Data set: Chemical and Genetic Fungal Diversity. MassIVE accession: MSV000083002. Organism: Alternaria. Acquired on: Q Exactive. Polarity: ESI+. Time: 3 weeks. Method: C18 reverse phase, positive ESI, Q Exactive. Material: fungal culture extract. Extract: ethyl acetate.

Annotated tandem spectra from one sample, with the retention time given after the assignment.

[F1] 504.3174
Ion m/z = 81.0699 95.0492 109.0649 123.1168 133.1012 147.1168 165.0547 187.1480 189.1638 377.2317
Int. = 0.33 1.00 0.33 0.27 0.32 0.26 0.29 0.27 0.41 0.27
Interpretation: C25H46NO9+; most likely C25H42O9 as [M+NH4]+. No structure assigned. Another ion of the same compound would help confirm this. Estimated probability 0.90. tR 5.26 min.
Peaks:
377.2317 C22H33O5+
189.1638 C14H21+
187.1480 C14H19+
165.0547 C9H9O3+
147.1168 C11H15+
133.1012 C10H13+
123.1168 C9H15+
109.0649 C7H9O+
95.0492 C6H7O+
81.0699 C6H9+

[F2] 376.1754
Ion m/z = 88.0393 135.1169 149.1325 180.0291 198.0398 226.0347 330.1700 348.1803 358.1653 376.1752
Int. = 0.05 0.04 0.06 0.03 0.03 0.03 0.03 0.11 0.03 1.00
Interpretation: C20H26NO6+; most likely C20H25NO6 as [M+H]+. No structure assigned. Estimated probability 0.97. tR 5.07 min.
Peaks:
376.1752 precursor
358.1653 C20H24NO5+
348.1803 C19H26NO5+
330.1700 C19H24NO4+
226.0347 C9H8NO6+
198.0398 C8H8NO5+
180.0291 C8H6NO4+
149.1325 C11H17+
135.1169 C10H15+
88.0393 C3H6NO2+

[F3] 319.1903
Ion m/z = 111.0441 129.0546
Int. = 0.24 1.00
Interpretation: The ion is C19H27O4+. Estimated probability 0.97. tR 4.99 min.
Peaks:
129.0546 C6H9O3+
111.0441 C6H7O2+

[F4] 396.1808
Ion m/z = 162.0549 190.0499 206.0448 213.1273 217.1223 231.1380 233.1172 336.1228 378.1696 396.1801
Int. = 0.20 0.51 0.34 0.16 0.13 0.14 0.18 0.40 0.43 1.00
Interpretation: The ion is C23H26NO5+. Estimated probability 1.00. tR 4.81 min.
Peaks:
396.1801 precursor
378.1696 C23H24NO4+
336.1228 C20H18NO4+
233.1172 C14H17O3+
231.1380 C15H19O2+
217.1223 C14H17O2+
213.1273 C15H17O+
206.0448 C10H8NO4+
190.0499 C10H8NO3+
162.0549 C9H8NO2+

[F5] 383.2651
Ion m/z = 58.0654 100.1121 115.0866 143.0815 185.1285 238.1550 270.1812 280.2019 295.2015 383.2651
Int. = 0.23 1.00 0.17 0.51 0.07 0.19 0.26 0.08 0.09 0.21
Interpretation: C19H35N4O4+; most likely C19H34N4O4 as [M+H]+. No structure assigned. Estimated probability 0.99. tR 4.48 min.
Peaks:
383.2651 precursor
295.2015 C16H27N2O3+
280.2019 C15H26N3O2+
270.1812 C13H24N3O3+
238.1550 C12H20N3O2+
185.1285 C9H17N2O2+
143.0815 C6H11N2O2+
115.0866 C5H11N2O+
100.1121 C6H14N+
58.0654 C3H8N+

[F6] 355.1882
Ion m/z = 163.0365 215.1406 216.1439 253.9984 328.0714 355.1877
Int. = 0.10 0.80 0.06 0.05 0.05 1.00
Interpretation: C20H28NaO4+; most likely C20H28O4 as [M+Na]+. No structure assigned. Estimated probability 0.99. tR 5.29 min.
Peaks:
355.1877 precursor
215.1406 C13H20NaO+
163.0365 C7H8NaO3+

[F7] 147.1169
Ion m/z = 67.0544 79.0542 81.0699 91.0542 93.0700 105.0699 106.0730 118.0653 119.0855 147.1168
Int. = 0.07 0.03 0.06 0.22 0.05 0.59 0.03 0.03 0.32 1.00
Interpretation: The ion is C11H15+. Estimated probability 1.00. tR 4.89 min.
Peaks:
147.1168 precursor
119.0855 C9H11+
105.0699 C8H9+
93.0700 C7H9+
91.0542 C7H7+
81.0699 C6H9+
79.0542 C6H7+
67.0544 C5H7+

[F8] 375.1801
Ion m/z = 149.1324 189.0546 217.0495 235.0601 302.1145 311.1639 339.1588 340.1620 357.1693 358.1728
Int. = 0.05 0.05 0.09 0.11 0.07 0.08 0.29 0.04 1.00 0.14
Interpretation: The ion is C21H27O6+. Estimated probability 1.00. tR 4.94 min.
Peaks:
357.1693 C21H25O5+
339.1588 C21H23O4+
311.1639 C20H23O3+
235.0601 C12H11O5+
217.0495 C12H9O4+
189.0546 C11H9O3+
149.1324 C11H17+

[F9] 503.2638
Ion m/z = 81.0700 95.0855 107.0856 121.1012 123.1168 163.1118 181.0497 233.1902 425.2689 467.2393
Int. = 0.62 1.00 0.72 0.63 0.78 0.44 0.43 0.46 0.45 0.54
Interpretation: Tentative composition C28H39O8+. Estimated probability 0.81. tR 5.05 min.
Peaks:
425.2689 C27H37O4+
233.1902 C16H25O+
181.0497 C9H9O4+
163.1118 C11H15O+
123.1168 C9H15+
107.0856 C8H11+
95.0855 C7H11+
81.0700 C6H9+

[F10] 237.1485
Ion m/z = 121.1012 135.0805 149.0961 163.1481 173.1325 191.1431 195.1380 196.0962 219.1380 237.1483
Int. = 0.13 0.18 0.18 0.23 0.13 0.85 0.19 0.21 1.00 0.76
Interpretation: The ion is C14H21O3+. Estimated probability 1.00. tR 4.46 min.
Peaks:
237.1483 precursor
219.1380 C14H19O2+
195.1380 C12H19O2+
191.1431 C13H19O+
173.1325 C13H17+
163.1481 C12H19+
149.0961 C10H13O+
135.0805 C9H11O+

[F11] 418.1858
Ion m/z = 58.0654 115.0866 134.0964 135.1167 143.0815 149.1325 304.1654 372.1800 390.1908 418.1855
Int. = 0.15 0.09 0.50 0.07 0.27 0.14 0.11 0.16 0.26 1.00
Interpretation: C22H28NO7+; most likely C22H27NO7 as [M+H]+. No structure assigned. Estimated probability 0.93. tR 5.14 min.
Chance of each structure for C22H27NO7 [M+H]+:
CC1C=CC2CCCCC2C1c1cc(NC(CCC(=O)O)C(=O)O)c(C=O)c(=O)o1 34%
none of these 66%
Peaks:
418.1855 precursor
390.1908 C21H28NO6+
372.1800 C21H26NO5+
149.1325 C11H17+
135.1167 C10H15+
134.0964 C9H12N+
58.0654 C3H8N+

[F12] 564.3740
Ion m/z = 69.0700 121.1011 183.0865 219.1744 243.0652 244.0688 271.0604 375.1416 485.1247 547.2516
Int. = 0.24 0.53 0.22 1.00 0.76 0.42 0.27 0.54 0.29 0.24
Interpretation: C28H54NO10+; most likely C28H50O10 as [M+NH4]+. No structure assigned. Estimated probability 0.94. tR 5.03 min.
Peaks:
243.0652 C14H11O4+
219.1744 C15H23O+
183.0865 C6H15O6+
69.0700 C5H9+

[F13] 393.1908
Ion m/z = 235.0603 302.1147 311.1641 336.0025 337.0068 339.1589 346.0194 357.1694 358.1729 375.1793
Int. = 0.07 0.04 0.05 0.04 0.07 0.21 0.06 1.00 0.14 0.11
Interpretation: C21H29O7+; most likely C21H28O7 as [M+H]+. No structure assigned. Estimated probability 0.82. tR 4.94 min.
Peaks:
375.1793 C21H27O6+
357.1694 C21H25O5+
339.1589 C21H23O4+
311.1641 C20H23O3+
235.0603 C12H11O5+

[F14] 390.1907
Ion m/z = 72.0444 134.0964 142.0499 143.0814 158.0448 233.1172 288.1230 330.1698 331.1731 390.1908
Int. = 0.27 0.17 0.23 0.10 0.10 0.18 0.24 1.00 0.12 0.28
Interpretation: C21H28NO6+; most likely C21H27NO6 as [M+H]+. No structure assigned. Estimated probability 0.91. tR 4.70 min.
Peaks:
390.1908 precursor
330.1698 C19H24NO4+
288.1230 C16H18NO4+
233.1172 C14H17O3+
158.0448 C6H8NO4+
142.0499 C6H8NO3+
134.0964 C9H12N+
72.0444 C3H6NO+

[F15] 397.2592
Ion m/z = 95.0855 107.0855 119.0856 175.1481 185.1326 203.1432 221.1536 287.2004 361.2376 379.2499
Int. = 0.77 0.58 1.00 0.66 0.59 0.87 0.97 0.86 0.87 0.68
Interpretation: The ion is C22H37O6+. Estimated probability 0.95. tR 5.06 min.
Peaks:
361.2376 C22H33O4+
287.2004 C19H27O2+
221.1536 C14H21O2+
203.1432 C14H19O+
185.1326 C14H17+
175.1481 C13H19+
119.0856 C9H11+
107.0855 C8H11+
95.0855 C7H11+

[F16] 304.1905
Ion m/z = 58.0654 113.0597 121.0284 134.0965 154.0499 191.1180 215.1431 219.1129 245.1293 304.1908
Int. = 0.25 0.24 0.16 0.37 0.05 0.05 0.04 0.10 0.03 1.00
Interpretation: Tentative composition C18H26NO3+. Estimated probability 0.83. tR 4.86 min.
Peaks:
304.1908 precursor
215.1431 C15H19O+
154.0499 C7H8NO3+
134.0965 C9H12N+
121.0284 C7H5O2+
113.0597 C6H9O2+
58.0654 C3H8N+

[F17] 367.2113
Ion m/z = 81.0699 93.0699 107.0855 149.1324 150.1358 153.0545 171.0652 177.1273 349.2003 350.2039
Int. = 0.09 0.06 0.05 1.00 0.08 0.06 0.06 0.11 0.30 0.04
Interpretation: The ion is C20H31O6+. Estimated probability 0.99. tR 5.14 min.
Peaks:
349.2003 C20H29O5+
177.1273 C12H17O+
171.0652 C8H11O4+
153.0545 C8H9O3+
149.1324 C11H17+
107.0855 C8H11+
93.0699 C7H9+
81.0699 C6H9+

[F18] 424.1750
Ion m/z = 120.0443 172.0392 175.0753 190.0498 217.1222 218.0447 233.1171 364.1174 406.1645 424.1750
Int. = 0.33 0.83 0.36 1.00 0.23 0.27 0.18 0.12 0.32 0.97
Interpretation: The ion is C24H26NO6+. Estimated probability 0.99. tR 4.73 min.
Peaks:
424.1750 precursor
406.1645 C24H24NO5+
364.1174 C21H18NO5+
233.1171 C14H17O3+
218.0447 C11H8NO4+
217.1222 C14H17O2+
190.0498 C10H8NO3+
175.0753 C11H11O2+
172.0392 C10H6NO2+
120.0443 C7H6NO+

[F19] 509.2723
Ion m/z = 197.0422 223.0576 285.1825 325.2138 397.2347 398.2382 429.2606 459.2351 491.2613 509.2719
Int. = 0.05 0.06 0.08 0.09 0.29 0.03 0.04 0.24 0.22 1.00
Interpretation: C25H42NaO9+; most likely C25H42O9 as [M+Na]+. No structure assigned. Estimated probability 0.99. tR 5.24 min.
Peaks:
509.2719 precursor
491.2613 C25H40NaO8+
429.2606 C24H38NaO5+
325.2138 C20H30NaO2+
285.1825 C17H26NaO2+
223.0576 C9H12NaO5+
197.0422 C7H10NaO5+

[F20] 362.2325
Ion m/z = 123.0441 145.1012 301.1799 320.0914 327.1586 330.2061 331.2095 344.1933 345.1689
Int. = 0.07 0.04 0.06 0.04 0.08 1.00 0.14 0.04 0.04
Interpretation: The ion is C21H32NO4+. Estimated probability 0.97. tR 5.24 min.
Peaks:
330.2061 C20H28NO3+
301.1799 C19H25O3+
145.1012 C11H13+
123.0441 C7H7O2+

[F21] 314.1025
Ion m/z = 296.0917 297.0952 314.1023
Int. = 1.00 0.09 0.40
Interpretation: C17H16NO5+; most likely C17H15NO5 as [M+H]+. No structure assigned. Estimated probability 0.83. tR 5.09 min.
Peaks:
314.1023 precursor
296.0917 C17H14NO4+
